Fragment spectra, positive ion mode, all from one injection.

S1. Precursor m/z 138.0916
138.0914	100	C8H12NO+ precursor
110.0965	80	C7H12N+ (loss of CO)
82.0653	35	C5H8N+ (loss of C3H4O)
97.0523	17
110.0601	17	C6H8NO+ (loss of C2H4)
93.0700	13	C7H9+ (loss of CH3NO)
96.0444	11	C5H6NO+ (loss of C3H6)
55.0548	10	C4H7+ (loss of C4H5NO)
96.0808	9	C6H10N+ (loss of C2H2O)
95.0856	7	C7H11+ (loss of HNCO)
83.0857	7	C6H11+ (loss of C2HNO)
120.0809	6	C8H10N+ (loss of H2O)
81.0575	5
123.0678	5
95.0730	5
69.0702	4	C5H9+ (loss of C3H3NO)
91.0543	4	C7H7+ (loss of CH5NO)
67.0546	4	C5H7+ (loss of C3H5NO)
121.0648	4	C8H9O+ (loss of NH3)
108.0809	3	C7H10N+ (loss of CH2O)
Assignment: The ion is C8H12NO+. Confidence 0.99. Observed at 153 s.

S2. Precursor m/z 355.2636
355.2635	100	C24H35O2+ precursor
81.0701	48	C6H9+
93.0700	26	C7H9+
105.0700	23	C8H9+
107.0856	21	C8H11+
133.1012	21	C10H13+
159.1170	20	C12H15+
145.1013	18	C11H13+
213.1639	18	C16H21+
161.1326	17	C12H17+
147.1169	15	C11H15+
95.0856	13	C7H11+
119.0856	13	C9H11+
131.0856	11	C10H11+
199.1481	10	C15H19+
121.1012	9
173.1326	9	C13H17+
135.1169	9	C10H15+
67.0546	8	C5H7+
185.1326	8	C14H17+
157.1014	7	C12H13+
109.1013	7	C8H13+
227.1792	6	C17H23+
91.0543	5	C7H7+
79.0545	5	C6H7+
247.1694	5	C16H23O2+
187.1482	5	C14H19+
245.1538	5	C16H21O2+
Assignment: The ion is C24H35O2+. Class: Steroids and steroid derivatives. Confidence 1.00. Observed at 278 s.

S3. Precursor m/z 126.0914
55.0548	100	C4H7+ (loss of C3H5NO)
83.0857	44	C6H11+ (loss of HNCO)
84.9599	24
126.0914	19	C7H12NO+ precursor
84.0446	6	C4H6NO+ (loss of C3H6)
102.9704	6
Assignment: The ion is C7H12NO+. Class: Organonitrogen compounds. Confidence 1.00. Observed at 165 s.

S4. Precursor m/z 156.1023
156.1021	100	C8H14NO2+ precursor
69.0703	26	C5H9+ (loss of C3H5NO2)
110.0714	23
95.0856	21	C7H11+ (loss of CH3NO2)
138.0915	20	C8H12NO+ (loss of H2O)
97.0649	18	C6H9O+ (loss of C2H5NO)
139.0755	16	C8H11O2+ (loss of NH3)
126.0914	15	C7H12NO+ (loss of CH2O)
110.0965	13	C7H12N+ (loss of CH2O2)
110.0600	9	C6H8NO+ (loss of C2H6O)
111.0805	9	C7H11O+ (loss of CH3NO)
93.0700	7	C7H9+ (loss of CH5NO2)
98.0965	5	C6H12N+ (loss of C2H2O2)
139.0325	5
82.0654	4	C5H8N+ (loss of C3H6O2)
83.0857	4	C6H11+ (loss of C2H3NO2)
67.0546	3	C5H7+ (loss of C3H7NO2)
55.0548	3	C4H7+
98.0060	2
96.0445	2	C5H6NO+ (loss of C3H8O)
128.1073	2	C7H14NO+ (loss of CO)
71.0495	2	C4H7O+ (loss of C4H7NO)
58.0657	2	C3H8N+ (loss of C5H6O2)
57.0340	2	C3H5O+ (loss of C5H9NO)
96.0809	2	C6H10N+ (loss of C2H4O2)
86.0966	2	C5H12N+ (loss of C3H2O2)
108.0808	2	C7H10N+ (loss of CH4O2)
98.0601	2	C5H8NO+ (loss of C3H6O)
Assignment: The ion is C8H14NO2+. Confidence 0.91. Observed at 136 s.

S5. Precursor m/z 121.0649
121.0648	100	C8H9O+ precursor
93.0700	48	C7H9+ (loss of CO)
103.0543	36	C8H7+ (loss of H2O)
91.0543	28	C7H7+ (loss of CH2O)
95.0492	15	C6H7O+ (loss of C2H2)
79.0544	4	C6H7+ (loss of C2H2O)
105.0448	4
Assignment: The ion is C8H9O+. Class: Benzene and substituted derivatives. Confidence 1.00. Observed at 213 s.

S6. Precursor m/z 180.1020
180.1020	100	C10H14NO2+ precursor
138.0914	16	C8H12NO+ (loss of C2H2O)
120.0809	14	C8H10N+ (loss of C2H4O2)
121.0887	9
162.0914	6	C10H12NO+ (loss of H2O)
136.1122	4	C9H14N+ (loss of CO2)
110.0967	3	C7H12N+ (loss of C3H2O2)
134.0965	2	C9H12N+ (loss of CH2O2)
152.0530	1
107.0730	1
108.0808	1	C7H10N+ (loss of C3H4O2)
135.1044	1
Assignment: The ion is C10H14NO2+. Confidence 0.99. Observed at 248 s.

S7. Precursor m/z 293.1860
168.1021	100	C9H14NO2+
108.0808	36	C7H10N+
150.0915	15	C9H12NO+
126.0915	6	C7H12NO+
293.1844	5	C16H25N2O3+ precursor
Assignment: The ion is C16H25N2O3+. Confidence 0.98. Observed at 253 s.

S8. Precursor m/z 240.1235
140.0707	100	C7H10NO2+
240.1236	79	C12H18NO4+ precursor
101.0599	28	C5H9O2+
55.0548	21	C4H7+
83.0492	10	C5H7O+
230.0702	4
Assignment: The ion is C12H18NO4+. Confidence 0.99. Observed at 79 s.
Chance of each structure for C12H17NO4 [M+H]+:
- CCc1c(O)c(=O)ccn1CCCCC(=O)O (in silico) 0.17
- other 0.83

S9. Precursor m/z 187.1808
86.0966	100	C5H12N+
187.1805	56	C10H23N2O+ precursor
170.1540	49	C10H20NO+ (loss of NH3)
85.0650	12	C5H9O+
114.0912	10	C6H12NO+ (loss of C4H11N)
103.1233	10	C5H15N2+ (loss of C5H8O)
57.0704	8	C4H9+
159.0918	6
72.0811	6	C4H10N+
146.0966	6
144.0812	5
146.0602	5
170.0964	5
127.0953	4
Assignment: Ion C10H23N2O+, likely [M+H]+ of C10H22N2O; structure open. Confidence 0.97. Observed at 113 s.
Chance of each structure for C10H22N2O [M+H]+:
- C5:0 Cadaverine, CCCCC(=O)NCCCCCN (in silico) 0.06
- N-(5-aminopentyl)-3-methylbutanamide, CC(C)CC(=O)NCCCCCN (in silico) 0.05
- other 0.89

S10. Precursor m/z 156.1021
156.1021	100	C8H14NO2+ precursor
69.0703	25	C5H9+ (loss of C3H5NO2)
95.0856	19	C7H11+ (loss of CH3NO2)
138.0915	19	C8H12NO+ (loss of H2O)
97.0649	18	C6H9O+ (loss of C2H5NO)
126.0915	13	C7H12NO+ (loss of CH2O)
110.0966	12	C7H12N+ (loss of CH2O2)
110.0714	11
110.0601	10	C6H8NO+ (loss of C2H6O)
139.0755	10	C8H11O2+ (loss of NH3)
111.0805	8	C7H11O+ (loss of CH3NO)
93.0700	6	C7H9+ (loss of CH5NO2)
98.0964	5	C6H12N+ (loss of C2H2O2)
67.0547	3	C5H7+ (loss of C3H7NO2)
83.0856	3	C6H11+ (loss of C2H3NO2)
82.0653	3	C5H8N+ (loss of C3H6O2)
55.0548	3	C4H7+
128.1074	3	C7H14NO+ (loss of CO)
96.0445	3	C5H6NO+ (loss of C3H8O)
111.0552	2
96.0810	2	C6H10N+ (loss of C2H4O2)
71.0495	2	C4H7O+ (loss of C4H7NO)
113.0961	2	C7H13O+ (loss of HNCO)
108.0809	2	C7H10N+ (loss of CH4O2)
109.0651	2	C7H9O+ (loss of CH5NO)
57.0339	2	C3H5O+ (loss of C5H9NO)
98.0602	2	C5H8NO+ (loss of C3H6O)
91.0545	1	C7H7+ (loss of CH7NO2)
Assignment: The ion is C8H14NO2+. Confidence 0.99. Observed at 113 s.

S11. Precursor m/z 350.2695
271.2058	100	C19H27O+ (loss of C2H9NO2)
350.2693	96	C21H36NO3+ precursor
149.1326	66	C11H17+
297.2215	59	C21H29O+ (loss of 2 H2O + NH3)
315.2320	50	C21H31O2+ (loss of H2O + NH3)
253.1951	48	C19H25+ (loss of C2H11NO3)
333.2426	46	C21H33O3+ (loss of NH3)
189.1274	36	C13H17O+
161.0962	36	C11H13O+
107.0856	32	C8H11+
85.0650	21	C5H9O+
175.1118	21	C12H15O+
95.0856	21	C7H11+
121.1012	18
167.1068	16	C10H15O2+
187.1118	15	C13H15O+
93.0700	13	C7H9+
81.0701	12	C6H9+
279.2108	11	C21H27+ (loss of H9NO3)
147.1169	11	C11H15+
135.1168	10	C10H15+
109.1013	9	C8H13+
159.1168	9	C12H15+
177.1274	9	C12H17O+
255.2110	8	C19H27+ (loss of C2H9NO3)
163.1118	8	C11H15O+
145.1011	8	C11H13+
105.0699	6	C8H9+
Assignment: The ion is C21H36NO3+. Confidence 1.00. Observed at 217 s.

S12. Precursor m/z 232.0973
232.0971	100	C13H14NO3+ precursor
186.0915	90	C12H12NO+ (loss of CH2O2)
84.0810	26	C5H10N+
159.0806	23	C11H11O+ (loss of C2H3NO2)
102.0551	17	C4H8NO2+
158.0604	15	C10H8NO+ (loss of C3H6O2)
186.1119	13
85.0842	10
56.0500	9	C3H6N+
142.0867	8
145.0652	5	C10H9O+ (loss of C3H5NO2)
140.1071	5
204.1022	5	C12H14NO2+ (loss of CO)
169.0646	5	C12H9O+ (loss of CH5NO2)
215.0893	4
186.0096	4
Assignment: The ion is C13H14NO3+. Confidence 0.99. Observed at 131 s.

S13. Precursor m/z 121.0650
121.0649	100	C8H9O+ precursor
93.0700	43	C7H9+ (loss of CO)
103.0544	36	C8H7+ (loss of H2O)
91.0544	28	C7H7+ (loss of CH2O)
95.0493	16	C6H7O+ (loss of C2H2)
105.0449	4
53.0392	3	C4H5+ (loss of C4H4O)
Assignment: The ion is C8H9O+. Class: Benzene and substituted derivatives. Confidence 1.00. Observed at 146 s.

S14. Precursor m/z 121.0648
121.0648	100	C8H9O+ precursor
93.0700	44	C7H9+ (loss of CO)
103.0543	37	C8H7+ (loss of H2O)
91.0543	28	C7H7+ (loss of CH2O)
95.0492	15	C6H7O+ (loss of C2H2)
105.0448	3
Assignment: The ion is C8H9O+. Confidence 1.00. Observed at 178 s.

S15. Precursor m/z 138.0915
121.0649	100	C8H9O+ (loss of NH3)
138.0914	95	C8H12NO+ precursor
93.0700	11	C7H9+ (loss of CH3NO)
123.0679	7
110.0965	6	C7H12N+ (loss of CO)
Assignment: The ion is C8H12NO+. Class: Benzene and substituted derivatives. Confidence 1.00. Observed at 214 s.

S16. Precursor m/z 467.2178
296.1283	100	C18H18NO3+
324.1232	70	C19H18NO4+
342.1339	50	C19H20NO5+
298.1439	48	C18H20NO3+
236.1071	43	C16H14NO+
126.0914	41	C7H12NO+
280.1334	34	C18H18NO2+
238.1228	33	C16H16NO+
83.0857	31	C6H11+
268.1334	18	C17H18NO2+
103.0543	16	C8H7+
55.0548	16	C4H7+
210.1278	13	C15H16N+
254.1177	12	C16H16NO2+
270.1489	10	C17H20NO2+
180.1019	7	C10H14NO2+
252.1385	7	C17H18NO+
208.1122	7	C15H14N+
Assignment: The ion is C26H31N2O6+. Confidence 0.95. Observed at 266 s.

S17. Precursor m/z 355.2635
355.2647	100	C24H35O2+ precursor
145.1012	23	C11H13+
159.1170	20	C12H15+
81.0701	17	C6H9+
119.0856	15	C9H11+
133.1013	14	C10H13+
95.0856	14	C7H11+
98.0601	13
199.1482	13	C15H19+
185.1324	12	C14H17+
213.1639	12	C16H21+
147.1167	12	C11H15+
107.0856	12	C8H11+
93.0700	12	C7H9+
105.0700	12	C8H9+
161.1326	11	C12H17+
337.2540	11
131.0857	10	C10H11+
109.1012	10	C8H13+
173.1325	9	C13H17+
83.0857	8	C6H11+
227.1799	8	C17H23+
143.0856	8	C11H11+
135.1168	8	C10H15+
157.1013	8	C12H13+
79.0545	8	C6H7+
309.2585	8	C23H33+ (loss of CH2O2)
187.1482	8	C14H19+
Assignment: The ion is C24H35O2+. Class: Steroids and steroid derivatives. Confidence 1.00. Observed at 301 s.
Chance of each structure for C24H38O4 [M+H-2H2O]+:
- Apocholic acid, CC(CCC(=O)O)C1CCC2=C3CCC4CC(O)CCC4(C)C3CC(O)C21C 0.07
- 3a,7k-chenodeoxy-cholic-acid, CC(CCC(=O)O)C1CCC2C3C(=O)CC4CC(O)CCC4(C)C3CCC12C 0.04
- other 0.89

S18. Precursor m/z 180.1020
180.1020	100	C10H14NO2+ precursor
138.0914	15	C8H12NO+ (loss of C2H2O)
120.0809	14	C8H10N+ (loss of C2H4O2)
121.0887	10
162.0914	6	C10H12NO+ (loss of H2O)
152.1156	5
136.1122	3	C9H14N+ (loss of CO2)
110.0966	3	C7H12N+ (loss of C3H2O2)
134.0964	2	C9H12N+ (loss of CH2O2)
134.0364	1
152.0531	1
135.1045	1
107.0730	1
108.0807	1	C7H10N+ (loss of C3H4O2)
Assignment: The ion is C10H14NO2+. Confidence 0.99. Observed at 224 s.

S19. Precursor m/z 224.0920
224.0921	100	C11H14NO4+ precursor
196.0970	69	C10H14NO3+ (loss of CO)
178.0865	22	C10H12NO2+ (loss of CH2O2)
209.0690	18	C10H11NO4+•
109.0758	12
160.0757	11	C10H10NO+ (loss of CH2O2 + H2O)
164.0708	9	C9H10NO2+ (loss of C2H4O2)
126.1027	9
110.0602	7	C6H8NO+
107.0858	6	C8H11+
93.0700	5	C7H9+
132.0806	5	C9H10N+ (loss of C2H4O4)
207.1494	4
165.0551	4	C9H9O3+ (loss of C2H5NO)
176.0707	4	C10H10NO2+ (loss of CH4O2)
121.0652	4	C8H9O+
201.0345	3
Assignment: Ion C11H14NO4+, likely [M+H]+ of C11H13NO4; structure open. Confidence 0.80. Observed at 118 s.

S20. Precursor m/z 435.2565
389.2511	100	C24H37O2S+ (loss of CH2O2)
309.2578	40	C23H33+
215.1796	36	C16H23+
211.1482	33	C16H19+
417.2462	27	C25H37O3S+ (loss of H2O)
435.2582	24	C25H39O4S+ precursor
107.0856	21	C8H11+
201.1638	21	C15H21+
147.1168	21	C11H15+
319.2421	20	C24H31+
199.1481	19	C15H19+
399.2353	19	C25H35O2S+ (loss of 2 H2O)
145.1012	18	C11H13+
213.1637	18	C16H21+
161.1326	18	C12H17+
95.0855	16	C7H11+
109.1012	15	C8H13+
119.0856	14	C9H11+
81.0701	13	C6H9+
337.2527	13	C24H33O+ (loss of CH6O3S)
255.1742	13	C18H23O+
121.1012	11
149.1325	11	C11H17+
133.1013	11	C10H13+
225.1642	10	C17H21+
229.1589	10	C16H21O+
223.1481	10	C17H19+
159.1171	10	C12H15+
Assignment: Formula only (level 4): ion C25H39O4S+; adduct uncertain. Observed at 324 s.

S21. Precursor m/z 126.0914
55.0548	100	C4H7+ (loss of C3H5NO)
126.0915	54	C7H12NO+ precursor
83.0858	48	C6H11+ (loss of HNCO)
84.9599	20
81.0701	8	C6H9+ (loss of CH3NO)
109.0650	7	C7H9O+ (loss of NH3)
98.0966	7	C6H12N+ (loss of CO)
108.0809	5	C7H10N+ (loss of H2O)
102.9704	5
56.0501	4	C3H6N+ (loss of C4H6O)
Assignment: The ion is C7H12NO+. Class: Organonitrogen compounds. Confidence 1.00. Observed at 227 s.

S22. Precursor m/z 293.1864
168.1021	100	C9H14NO2+
108.0808	35	C7H10N+
150.0915	14	C9H12NO+
126.0915	8	C7H12NO+
83.0857	5	C6H11+
Assignment: The ion is C16H25N2O3+. Confidence 0.98. Observed at 277 s.

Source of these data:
Source given for the study: environmental samples
Mass spectrometer: Q Exactive
Study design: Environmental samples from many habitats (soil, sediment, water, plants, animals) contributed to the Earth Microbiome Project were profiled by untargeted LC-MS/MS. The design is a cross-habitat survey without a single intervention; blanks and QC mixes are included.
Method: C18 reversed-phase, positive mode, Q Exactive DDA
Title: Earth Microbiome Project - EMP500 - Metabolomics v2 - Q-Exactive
